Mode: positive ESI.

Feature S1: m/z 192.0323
VERY STRONG (over 60%): 146.0268 [C5H8NO2S+ (loss of CH2O2)], 147.0043 | STRONG (25 to 60%): 88.0398 [C3H6NO2+ (loss of C3H4O2S)] | MEDIUM (5 to 25%): 73.0291 [C3H5O2+ (loss of C3H5NO2S)], 74.0065 [C2H4NS+ (loss of C4H6O4)], 100.0219 [C4H6NS+ (loss of C2H4O4)], 105.0007 [C3H5O2S+ (loss of C3H5NO2)], 152.9911, 175.9832, 192.0322 [C6H10NO4S+ (precursor)]
Call: C6H10NO4S+; most likely C6H9NO4S as [M+H]+. No structure assigned. Estimated probability 0.92. Retention 618 s. Collision energy 30.
Structure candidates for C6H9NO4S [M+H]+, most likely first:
  thiomorpholine-3,5-dicarboxylic acid, O=C(O)C1CSCC(C(=O)O)N1: 0.13
  2-methyl-1,3-thiazolidine-2,4-dicarboxylic acid, CC1(C(=O)O)NC(C(=O)O)CS1: 0.09
  2-(carboxymethyl)-1,3-thiazolidine-4-carboxylic acid, O=C(O)CC1NC(C(=O)O)CS1: 0.05
  other: 0.73

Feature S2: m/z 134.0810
VERY STRONG (over 60%): 98.0604 [C5H8NO+ (loss of 2 H2O)] | STRONG (25 to 60%): 86.0969, 116.0707 [C5H10NO2+ (loss of H2O)], 117.0547 [C5H9O3+ (loss of NH3)], 134.0810 [C5H12NO3+ (precursor)] | MEDIUM (5 to 25%): 55.0551 [C4H7+ (loss of CH5NO3)], 70.0658 [C4H8N+ (loss of CH2O2 + H2O)], 87.0549, 88.0220, 99.0443 [C5H7O2+ (loss of H2O + NH3)]
Call: C5H12NO3+; most likely C5H11NO3 as [M+H]+. No structure assigned. Class: Carboxylic acids and derivatives. Estimated probability 0.98. Retention 620 s. Collision energy 30.
Structure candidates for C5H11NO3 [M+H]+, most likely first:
  5-amino-3-hydroxypentanoic acid, NCCC(O)CC(=O)O: 0.18
  4-amino-4-hydroxy-3-methylbutanoic acid, CC(CC(=O)O)C(N)O: 0.05
  other: 0.77

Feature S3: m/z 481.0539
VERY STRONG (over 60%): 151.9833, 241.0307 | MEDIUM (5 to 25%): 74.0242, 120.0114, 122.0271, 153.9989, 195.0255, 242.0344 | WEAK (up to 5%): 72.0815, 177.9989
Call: No confident match or formula. Retention 624 s. Collision energy 30.

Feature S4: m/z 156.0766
VERY STRONG (over 60%): 110.0714 [C5H8N3+ histidine immonium] | STRONG (25 to 60%): 156.0766 [C6H10N3O2+ (precursor)] | MEDIUM (5 to 25%): 73.0291 [C3H5O2+ (loss of C3H5N3)], 95.0607 [C5H7N2+ (loss of CH3NO2)], 111.0747 | WEAK (up to 5%): 113.1075
Call: C6H9N3O2, seen as [M+H]+; assigned to histidine, NC(Cc1c[nH]cn1)C(=O)O. Class: Carboxylic acids and derivatives. Estimated probability 0.91. Retention 624 s. Collision energy 30.
Structure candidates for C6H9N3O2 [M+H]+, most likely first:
  histidine, NC(Cc1c[nH]cn1)C(=O)O: 0.91
  other: 0.09

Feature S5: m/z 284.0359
VERY STRONG (over 60%): 120.0114 [C3H6NO2S+ (loss of C4H8N2O3S)], 122.0271 [C3H8NO2S+ (loss of C4H6N2O3S)], 151.9832 [C3H6NO2S2+ (loss of C4H8N2O3)], 163.0170 [C4H7N2O3S+ (loss of C3H7NO2S)] | STRONG (25 to 60%): 110.0714 [C5H8N3+ (loss of C2H6O5S2)], 143.0716, 185.0918, 238.0528 | MEDIUM (5 to 25%): 70.0658 [C4H8N+], 241.0306 [C6H13N2O4S2+ (loss of HNCO)]
Call: C7H14N3O5S2+; most likely C7H13N3O5S2 as [M+H]+. No structure assigned. Class: Carboxylic acids and derivatives. Estimated probability 0.97. Retention 625 s. Collision energy 30.
Structure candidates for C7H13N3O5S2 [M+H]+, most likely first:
  NC(=O)NC(CSSCC(N)C(=O)O)C(=O)O: 0.26
  other: 0.74

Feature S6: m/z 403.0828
VERY STRONG (over 60%): 120.0114 [C3H6NO2S+], 151.9833, 241.0307, 282.0637 [C9H16NO7S+ (loss of C3H7NO2S)] | STRONG (25 to 60%): 70.0658 [C4H8N+], 88.0398 [C3H6NO2+], 116.0707 [C5H10NO2+], 122.0271 [C3H8NO2S+], 129.1022 [C6H13N2O+], 401.1768
Call: C12H23N2O9S2+; most likely C12H22N2O9S2 as [M+H]+. No structure assigned. Class: Carboxylic acids and derivatives. Estimated probability 0.92. Retention 625 s. Collision energy 30.
Structure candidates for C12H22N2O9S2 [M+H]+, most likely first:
  NC(CSSCC(NC(=O)C(O)CC(O)C(O)CO)C(=O)O)C(=O)O (in silico): 0.11
  other: 0.89

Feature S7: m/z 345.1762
VERY STRONG (over 60%): 129.1022 [C6H13N2O+], 209.0918 [C10H13N2O3+ (loss of C4H12N2O3)], 226.1182 [C10H16N3O3+ (loss of C4H9NO3)], 345.1765 | STRONG (25 to 60%): 84.0813 [C5H10N+], 128.0721, 167.0813 [C8H11N2O2+ (loss of C6H14N2O4)], 212.0947 [C13H12N2O+•], 244.1287 [C10H18N3O4+ (loss of C4H7NO2)], 310.1390 [C14H20N3O5+ (loss of H2O + NH3)]
Call: Composition C14H25N4O6+; not identified further. Estimated probability 0.91. Retention 626 s. Collision energy 30.

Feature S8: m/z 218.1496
VERY STRONG (over 60%): 84.0813 [C5H10N+ (loss of C4H10N2O3)], 129.1022 [C6H13N2O+ (loss of C3H7NO2)] | STRONG (25 to 60%): 83.0609 [C4H7N2+ (loss of C5H13NO3)], 147.1126 [C6H15N2O2+ (loss of C3H5NO)], 218.1495 [C9H20N3O3+ (precursor)] | MEDIUM (5 to 25%): 101.1076 [C5H13N2+ (loss of C4H7NO3)], 119.1194, 130.0862 [C6H12NO2+ (loss of C3H8N2O)], 201.1230 [C9H17N2O3+ (loss of NH3)], 216.0975
Call: Composition C9H20N3O3+; not identified further. Class: Carboxylic acids and derivatives. Estimated probability 1.00. Retention 626 s. Collision energy 30.

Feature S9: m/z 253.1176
VERY STRONG (over 60%): 84.0813 [C5H10N+ (loss of C7H7NO4)], 130.0862 [C6H12NO2+ (loss of C6H5NO2)] | MEDIUM (5 to 25%): 85.0846, 253.1178 [C12H17N2O4+ (precursor)] | WEAK (up to 5%): 124.0393 [C6H6NO2+ (loss of C6H11NO2)], 131.0894
Call: Composition C12H17N2O4+; not identified further. Class: Carboxylic acids and derivatives. Estimated probability 0.97. Retention 627 s. Collision energy 30.
Structure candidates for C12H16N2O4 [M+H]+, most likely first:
  NC(CCCC[n+]1cccc(C(=O)[O-])c1)C(=O)O (in silico): 0.17
  NC(CCCCNC1=CC(=O)C(=O)C=C1)C(=O)O (in silico): 0.04
  other: 0.79

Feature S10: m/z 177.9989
VERY STRONG (over 60%): 132.0112 [C4H6NO2S+ (loss of CH2S)] | STRONG (25 to 60%): 131.9936 [C4H6NS2+ (loss of CH2O2)] | MEDIUM (5 to 25%): 86.0064 [C3H4NS+ (loss of C2H4O2S)], 105.0007 [C3H5O2S+ (loss of C2H3NS)], 133.0146, 145.0190, 177.9988 [C5H8NO2S2+ (precursor)] | WEAK (up to 5%): 113.0473, 160.0060, 160.0971
Call: Composition C5H8NO2S2+; not identified further. Estimated probability 0.92. Retention 628 s. Collision energy 30.
Structure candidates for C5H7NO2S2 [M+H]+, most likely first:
  CSC1=NC(C(=O)O)CS1 (in silico): 0.10
  other: 0.90

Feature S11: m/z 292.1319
VERY STRONG (over 60%): 130.0862 [C6H12NO2+ (loss of C5H10N2O2S)], 147.1126 [C6H15N2O2+ (loss of C5H7NO2S)] | STRONG (25 to 60%): 84.0813 [C5H10N+], 100.0219 [C4H6NS+ (loss of C7H16N2O4)], 146.0268 [C5H8NO2S+ (loss of C6H14N2O2)] | MEDIUM (5 to 25%): 128.0706, 129.1022 [C6H13N2O+ (loss of C5H9NO3S)], 148.1158, 171.1125, 292.1320 [C11H22N3O4S+ (precursor)]
Call: Level 3: related to the [M+H]+ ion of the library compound, NC(CCCCNC(=O)CCC(N)C(=O)O)C(=O)O, with +S -O (+15.9772 Da). Formula C11H21N3O4S, [M+H]+. The scaffold is a hypothesis. Retention 630 s. Collision energy 30.

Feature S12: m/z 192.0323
VERY STRONG (over 60%): 146.0268 [C5H8NO2S+ (loss of CH2O2)] | MEDIUM (5 to 25%): 74.0065 [C2H4NS+ (loss of C4H6O4)], 86.9904 [C3H3OS+ (loss of C3H7NO3)], 88.0398 [C3H6NO2+ (loss of C3H4O2S)], 100.0219 [C4H6NS+ (loss of C2H4O4)], 105.0007 [C3H5O2S+ (loss of C3H5NO2)], 147.0043, 147.0303, 175.9832, 192.0322 [C6H10NO4S+ (precursor)]
Call: Composition C6H10NO4S+; not identified further. Class: Carboxylic acids and derivatives. Estimated probability 1.00. Retention 630 s. Collision energy 30.

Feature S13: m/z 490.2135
VERY STRONG (over 60%): 72.0815 [C4H10N+], 129.1022 [C6H13N2O+], 244.0924 [C9H14N3O5+] | STRONG (25 to 60%): 101.0712 [C4H9N2O+], 133.0607 [C4H9N2O3+], 147.0762 [C5H11N2O3+], 232.1288 [C9H18N3O4+], 258.1080 [C10H16N3O5+], 374.1185 [C14H20N3O9+ (loss of C5H12N2O)] | MEDIUM (5 to 25%): 215.1023 [C9H15N2O4+]
Call: C19H32N5O10+; most likely C19H31N5O10 as [M+H]+. No structure assigned. Class: Polypeptides. Estimated probability 1.00. Retention 630 s. Collision energy 30.
Structure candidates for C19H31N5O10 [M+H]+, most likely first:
  CC(C)C(N)C(=O)NC(CC(=O)O)C(=O)NC(CCC(N)=O)C(=O)NC(CCC(=O)O)C(=O)O (in silico): 0.13
  other: 0.87

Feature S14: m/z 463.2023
VERY STRONG (over 60%): 72.0815 [C4H10N+] | STRONG (25 to 60%): 148.0602 [C5H10NO4+], 217.0816 [C8H13N2O5+] | MEDIUM (5 to 25%): 74.0607 [C3H8NO+], 102.0552 [C4H8NO2+], 129.1022 [C6H13N2O+], 187.1075 [C8H15N2O3+], 247.1285 [C10H19N2O5+], 270.1443 [C12H20N3O4+ (loss of C6H11NO6)], 288.1549 [C12H22N3O5+ (loss of C6H9NO5)]
Call: C18H31N4O10+; most likely C18H30N4O10 as [M+H]+. No structure assigned. Class: Polypeptides. Estimated probability 0.96. Retention 630 s. Collision energy 30.
Structure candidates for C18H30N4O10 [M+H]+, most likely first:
  CC(C)C(NC(=O)C(CC(=O)O)NC(=O)C(N)C(C)O)C(=O)NC(CCC(=O)O)C(=O)O (in silico): 0.21
  other: 0.79

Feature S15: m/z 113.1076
VERY STRONG (over 60%): 68.0502 [C4H6N+ (loss of C2H7N)], 70.0658 [C4H8N+ (loss of C2H5N)], 96.0811 [C6H10N+ (loss of NH3)], 113.1075 [C6H13N2+ (precursor)] | STRONG (25 to 60%): 72.0814 [C4H10N+ (loss of C2H3N)], 111.0919 | MEDIUM (5 to 25%): 58.0660 [C3H8N+ (loss of C3H5N)], 69.0706 [C5H9+ (loss of CH4N2)], 95.0607, 111.0807
Call: Composition C6H13N2+; not identified further. Estimated probability 0.98. Retention 631 s. Collision energy 30.

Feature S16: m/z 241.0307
VERY STRONG (over 60%): 120.0114 [C3H6NO2S+ (loss of C3H7NO2S)], 151.9832 [C3H6NO2S2+ (loss of C3H7NO2)] | STRONG (25 to 60%): 122.0270 [C3H8NO2S+ (loss of C3H5NO2S)] | MEDIUM (5 to 25%): 74.0243 [C2H4NO2+ (loss of C4H9NO2S2)], 153.9989 [C3H8NO2S2+ (loss of C3H5NO2)], 195.0253 [C5H11N2O2S2+ (loss of CH2O2)], 241.0305 [C6H13N2O4S2+ (precursor)] | WEAK (up to 5%): 70.0658, 74.0066 [C2H4NS+ (loss of C4H9NO4S)], 177.9988 [C5H8NO2S2+ (loss of CH5NO2)]
Call: Cystine, C6H12N2O4S2, [M+H]+, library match (level 2). SMILES O=C(O)C(N)CSSCC(N)C(=O)O. Compound class: Carboxylic acids and derivatives. Retention 631 s. Collision energy 30.

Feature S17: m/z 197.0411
VERY STRONG (over 60%): 151.9832 [C3H6NO2S2+ (loss of C2H7N)] | STRONG (25 to 60%): 120.0114 [C3H6NO2S+ (loss of C2H7NS)] | MEDIUM (5 to 25%): 74.0065 [C2H4NS+ (loss of C3H9NO2S)], 74.0243 [C2H4NO2+ (loss of C3H9NS2)], 78.9676 [CH3S2+ (loss of C4H10N2O2)], 106.9622 [C2H3OS2+ (loss of C3H10N2O)], 197.0410 [C5H13N2O2S2+ (precursor)] | WEAK (up to 5%): 84.0449 [C4H6NO+ (loss of CH7NOS2)], 122.0271 [C3H8NO2S+ (loss of C2H5NS)], 178.9829
Call: C5H13N2O2S2+; most likely C5H12N2O2S2 as [M+H]+. No structure assigned. Estimated probability 0.97. Retention 631 s. Collision energy 30.
Structure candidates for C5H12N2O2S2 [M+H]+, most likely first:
  2-amino-3-(2-aminoethyldisulfanyl)propanoic acid, NCCSSCC(N)C(=O)O: 0.49
  other: 0.51

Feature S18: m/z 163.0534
VERY STRONG (over 60%): 146.0269 [C5H8NO2S+ (loss of NH3)] | STRONG (25 to 60%): 100.0219 [C4H6NS+ (loss of CH5NO2)] | MEDIUM (5 to 25%): 72.0815 [C4H10N+ (loss of CHNO2S)], 74.0066 [C2H4NS+ (loss of C3H7NO2)], 118.0322 [C4H8NOS+ (loss of CH3NO)], 146.1359, 147.0304, 163.0534 [C5H11N2O2S+ (precursor)] | WEAK (up to 5%): 74.0792, 122.0271 [C3H8NO2S+ (loss of C2H3N)]
Call: Composition C5H11N2O2S+; not identified further. Class: Carboxylic acids and derivatives. Estimated probability 1.00. Retention 633 s. Collision energy 30.
Structure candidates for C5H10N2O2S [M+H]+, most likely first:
  2-amino-3-(2-iminoethylsulfanyl)propanoic acid, N=CCSCC(N)C(=O)O: 0.18
  NCC1NC(C(=O)O)CS1 (in silico): 0.12
  other: 0.70

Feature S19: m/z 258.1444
VERY STRONG (over 60%): 241.1179 [C11H17N2O4+ (loss of NH3)], 258.1445 [C11H20N3O4+ (precursor)] | STRONG (25 to 60%): 84.0813 [C5H10N+ (loss of C6H10N2O4)], 129.1022 [C6H13N2O+ (loss of C5H7NO3)], 195.1126 [C10H15N2O2+ (loss of CH5NO2)], 223.1074 [C11H15N2O3+ (loss of H2O + NH3)] | MEDIUM (5 to 25%): 84.0448 [C4H6NO+ (loss of C7H14N2O3)], 112.0759 [C6H10NO+ (loss of C5H10N2O3)], 240.1339 [C11H18N3O3+ (loss of H2O)], 242.1221
Call: Composition C11H20N3O4+; not identified further. Class: Carboxylic acids and derivatives. Estimated probability 0.99. Retention 634 s. Collision energy 30.

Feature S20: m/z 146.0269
VERY STRONG (over 60%): 100.0219 [C4H6NS+ (loss of CH2O2)] | STRONG (25 to 60%): 72.0815, 101.0171, 146.0269 [C5H8NO2S+ (precursor)] | MEDIUM (5 to 25%): 74.0065 [C2H4NS+ (loss of C3H4O2)], 101.0251, 105.0007 [C3H5O2S+ (loss of C2H3N)], 112.1122, 129.1386 | WEAK (up to 5%): 130.1136
Call: Composition C5H8NO2S+; not identified further. Class: Carboxylic acids and derivatives. Estimated probability 1.00. Retention 634 s. Collision energy 30.
Structure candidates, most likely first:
  2-methylidene-1,3-thiazolidine-4-carboxylic acid, C=C1NC(C(=O)O)CS1 as [M+H]+: 0.30
  N-acetyl-l-cysteine, CC(=O)NC(CS)C(=O)O as [M+H-H2O]+: 0.05
  3,4-dihydro-2H-1,4-thiazine-3-carboxylic acid, O=C(O)C1CSC=CN1 as [M+H]+ (in silico): 0.03
  other: 0.62

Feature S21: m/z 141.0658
VERY STRONG (over 60%): 123.0554 [C6H7N2O+ (loss of H2O)] | STRONG (25 to 60%): 139.1228, 141.0656 [C6H9N2O2+ (precursor)] | MEDIUM (5 to 25%): 70.0658 [C4H8N+ (loss of C2HNO2)], 72.0815, 81.0452 [C4H5N2+ (loss of C2H4O2)], 95.0495, 97.0764 [C5H9N2+ (loss of CO2)], 98.0967, 139.0756
Call: C6H9N2O2+; most likely C6H8N2O2 as [M+H]+. No structure assigned. Estimated probability 0.96. Retention 635 s. Collision energy 30.
Structure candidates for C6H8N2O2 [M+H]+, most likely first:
  imidazole propionate, O=C(O)CCc1c[nH]cn1: 0.19
  other: 0.81

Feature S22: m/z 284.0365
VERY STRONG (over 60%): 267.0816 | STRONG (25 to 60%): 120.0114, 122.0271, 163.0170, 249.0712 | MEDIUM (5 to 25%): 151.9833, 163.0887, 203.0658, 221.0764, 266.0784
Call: Unknown. Retention 635 s. Collision energy 30.

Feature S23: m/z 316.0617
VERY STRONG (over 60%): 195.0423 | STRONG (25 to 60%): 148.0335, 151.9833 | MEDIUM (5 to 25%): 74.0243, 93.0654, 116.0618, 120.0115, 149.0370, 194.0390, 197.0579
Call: No confident match or formula. Retention 637 s. Collision energy 30.

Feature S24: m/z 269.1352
VERY STRONG (over 60%): 269.1352 [C10H17N6O3+ (precursor)] | STRONG (25 to 60%): 114.1028 [C5H12N3+ (loss of C5H5N3O3)], 166.0973 [C8H12N3O+ (loss of C2H5N3O2)], 208.1190 [C9H14N5O+ (loss of CH3NO2)], 252.1087 [C10H14N5O3+ (loss of NH3)] | MEDIUM (5 to 25%): 72.0815 [C4H10N+ (loss of C6H7N5O3)], 74.0792, 112.0507 [C4H6N3O+ (loss of C6H11N3O2)], 147.0221, 209.1031 [C9H13N4O2+ (loss of CH4N2O)]
Call: C10H17N6O3+; most likely C10H16N6O3 as [M+H]+. No structure assigned. Estimated probability 0.80. Retention 637 s. Collision energy 30.

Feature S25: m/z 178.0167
VERY STRONG (over 60%): 132.0113 [C4H6NO2S+ (loss of CH2O2)] | MEDIUM (5 to 25%): 86.0064 [C3H4NS+ (loss of C2H4O4)], 105.0007 [C3H5O2S+ (loss of C2H3NO2)], 131.9937, 133.0146, 145.0190, 178.0164 [C5H8NO4S+ (precursor)] | WEAK (up to 5%): 114.0010, 160.0060 [C5H6NO3S+ (loss of H2O)], 160.0971
Call: Composition C5H8NO4S+; not identified further. Estimated probability 1.00. Retention 640 s. Collision energy 30.

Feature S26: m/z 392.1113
VERY STRONG (over 60%): 146.0268 [C5H8NO2S+] | STRONG (25 to 60%): 217.0638 [C8H13N2O3S+ (loss of C6H9NO5)] | MEDIUM (5 to 25%): 148.0602 [C5H10NO4+], 245.0586 [C9H13N2O4S+ (loss of C5H9NO4)] | WEAK (up to 5%): 100.0218 [C4H6NS+], 129.1022, 130.0498, 147.0303, 218.0676, 219.0971
Call: C14H22N3O8S+; most likely C14H21N3O8S as [M+H]+. No structure assigned. Class: Carboxylic acids and derivatives. Estimated probability 0.94. Retention 640 s. Collision energy 30.

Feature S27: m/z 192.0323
VERY STRONG (over 60%): 146.0269 [C5H8NO2S+ (loss of CH2O2)] | STRONG (25 to 60%): 88.0398 [C3H6NO2+ (loss of C3H4O2S)] | MEDIUM (5 to 25%): 86.9904 [C3H3OS+ (loss of C3H7NO3)], 100.0219 [C4H6NS+ (loss of C2H4O4)], 105.0008 [C3H5O2S+ (loss of C3H5NO2)], 116.0708, 147.0044, 147.0302, 174.0759, 192.0322 [C6H10NO4S+ (precursor)]
Call: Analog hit: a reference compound | CC(NC(CS)C(=O)O)C(=O)O | [M+H]+ | delta -2.0157 | -H2. Likely C6H9NO4S, observed as [M+H]+. The link is tentative. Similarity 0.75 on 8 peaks. Retention 641 s. Collision energy 30.

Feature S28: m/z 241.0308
VERY STRONG (over 60%): 120.0114 [C3H6NO2S+ (loss of C3H7NO2S)], 151.9833 [C3H6NO2S2+ (loss of C3H7NO2)] | STRONG (25 to 60%): 74.0243 [C2H4NO2+ (loss of C4H9NO2S2)], 122.0271 [C3H8NO2S+ (loss of C3H5NO2S)] | MEDIUM (5 to 25%): 153.9989 [C3H8NO2S2+ (loss of C3H5NO2)], 195.0254 [C5H11N2O2S2+ (loss of CH2O2)], 224.0662, 241.0306 [C6H13N2O4S2+ (precursor)] | WEAK (up to 5%): 178.0608, 196.0713
Call: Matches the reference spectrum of Cystine. Formula C6H12N2O4S2, ion [M+H]+, structure NC(CSSCC(N)C(=O)O)C(=O)O. Retention 643 s. Collision energy 30.

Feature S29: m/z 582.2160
VERY STRONG (over 60%): 167.0812 [C8H11N2O2+], 195.0761 [C9H11N2O3+] | STRONG (25 to 60%): 70.0658 [C4H8N+], 227.1021 [C10H15N2O4+], 324.1182, 484.2390 [C21H34N5O8+ (loss of H3PO4)] | MEDIUM (5 to 25%): 210.1233 [C10H16N3O2+], 344.1808 [C15H26N3O6+], 367.1605, 441.1970
Call: C21H37N5O12P+; most likely C21H36N5O12P as [M+H]+. No structure assigned. Estimated probability 0.90. Retention 643 s. Collision energy 30.

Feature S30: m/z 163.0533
VERY STRONG (over 60%): 146.0268 [C5H8NO2S+ (loss of NH3)] | STRONG (25 to 60%): 100.0219 [C4H6NS+ (loss of CH5NO2)] | MEDIUM (5 to 25%): 70.0294 [C3H4NO+ (loss of C2H7NOS)], 74.0066 [C2H4NS+ (loss of C3H7NO2)], 105.0006 [C3H5O2S+ (loss of C2H6N2)], 116.0166 [C4H6NOS+ (loss of CH5NO)], 146.1358, 147.0304, 161.0376, 163.0535 [C5H11N2O2S+ (precursor)]
Call: Composition C5H11N2O2S+; not identified further. Class: Carboxylic acids and derivatives. Estimated probability 1.00. Retention 644 s. Collision energy 30.
Structure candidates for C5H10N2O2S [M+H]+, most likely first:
  2-amino-3-(2-iminoethylsulfanyl)propanoic acid, N=CCSCC(N)C(=O)O: 0.18
  NCC1NC(C(=O)O)CS1 (in silico): 0.12
  other: 0.70

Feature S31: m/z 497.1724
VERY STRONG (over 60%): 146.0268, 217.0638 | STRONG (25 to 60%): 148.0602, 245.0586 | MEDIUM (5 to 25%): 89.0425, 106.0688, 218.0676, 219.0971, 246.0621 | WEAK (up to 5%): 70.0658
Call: Not annotated. Retention 645 s. Collision energy 30.

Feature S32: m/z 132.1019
VERY STRONG (over 60%): 86.0969 [C5H12N+ (loss of CH2O2)] | STRONG (25 to 60%): 86.0064 | MEDIUM (5 to 25%): 72.0815 [C4H10N+ (loss of C2H4O2)], 84.0449 [C4H6NO+ (loss of C2H8O)], 86.0516, 87.0097, 87.0550, 87.1003, 116.0982, 130.1137
Call: Composition C6H14NO2+; not identified further. Possibly formed in the source. Estimated probability 1.00. Retention 646 s. Collision energy 30.

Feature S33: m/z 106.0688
VERY STRONG (over 60%): 89.0424 [C4H9S+ (loss of NH3)] | MEDIUM (5 to 25%): 61.0115 [C2H5S+ (loss of C2H7N)], 90.0457 | WEAK (up to 5%): 58.0660, 106.0687 [C4H12NS+ (precursor)]
Call: Composition C4H12NS+; not identified further. Class: Thioethers. Estimated probability 1.00. Retention 647 s. Collision energy 30.

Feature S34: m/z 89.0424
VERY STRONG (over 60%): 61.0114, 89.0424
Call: Unassigned. Retention 648 s. Collision energy 30.

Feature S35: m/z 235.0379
VERY STRONG (over 60%): 176.0009 [C5H6NO4S+ (loss of C2H5NO)] | MEDIUM (5 to 25%): 60.0452 [C2H6NO+ (loss of C5H5NO4S)], 74.0243 [C2H4NO2+ (loss of C5H7NO3S)], 84.0812 [C5H10N+ (loss of C2HNO5S)], 129.1021, 129.9956 [C4H4NO2S+ (loss of C3H7NO3)], 147.1125, 152.9910, 189.0324 [C6H9N2O3S+ (loss of CH2O2)], 216.0863
Call: C7H11N2O5S+; most likely C7H10N2O5S as [M+H]+. No structure assigned. Class: Carboxylic acids and derivatives. Estimated probability 0.95. Retention 649 s. Collision energy 30.

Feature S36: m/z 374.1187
VERY STRONG (over 60%): 224.0662 [C9H10N3O4+ (loss of C5H10O5)], 242.0767 [C9H12N3O5+ (loss of C5H8O4)] | STRONG (25 to 60%): 146.0268 | MEDIUM (5 to 25%): 84.0813 [C5H10N+], 129.1022 [C6H13N2O+], 196.0714 [C8H10N3O3+ (loss of C6H10O6)], 209.0917 [C10H13N2O3+ (loss of C4H7NO6)], 217.0638, 226.1183 [C10H16N3O3+ (loss of C4H4O6)], 243.0807
Call: C14H20N3O9+; most likely C14H19N3O9 as [M+H]+. No structure assigned. Estimated probability 0.97. Retention 649 s. Collision energy 30.

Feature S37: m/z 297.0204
VERY STRONG (over 60%): 74.0066 [C2H4NS+], 120.0114 [C3H6NO2S+ (loss of C5H7NO4S)], 176.0010 [C5H6NO4S+ (loss of C3H7NO2S)] | STRONG (25 to 60%): 105.0007 [C3H5O2S+ (loss of C5H8N2O4S)], 189.9625 [C5H4NO3S2+ (loss of C3H9NO3)] | MEDIUM (5 to 25%): 122.0269 [C3H8NO2S+ (loss of C5H5NO4S)], 146.0269 [C5H8NO2S+ (loss of C3H5NO4S)], 163.9832 [C4H6NO2S2+ (loss of C4H7NO4)], 177.0214 [C6H9O4S+ (loss of C2H4N2O2S)], 207.9728 [C5H6NO4S2+ (loss of C3H7NO2)]
Call: C8H13N2O6S2+; most likely C8H12N2O6S2 as [M+H]+. No structure assigned. Estimated probability 0.98. Retention 649 s. Collision energy 30.

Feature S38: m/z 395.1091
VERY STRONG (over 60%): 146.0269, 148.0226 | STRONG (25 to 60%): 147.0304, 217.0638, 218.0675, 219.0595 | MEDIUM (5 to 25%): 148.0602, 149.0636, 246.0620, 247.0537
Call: Unknown. Retention 651 s. Collision energy 30.

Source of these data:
Sample origin: Mus musculus gut microbiota
Acquired on: Thermo Q Exactive Orbitrap
Sample: time: 24 h; method: HILIC positive mode; dose: 4 g/L; material: culture medium of fecal microbiota; treatment: 13C-inulin; matrix: Media
Title: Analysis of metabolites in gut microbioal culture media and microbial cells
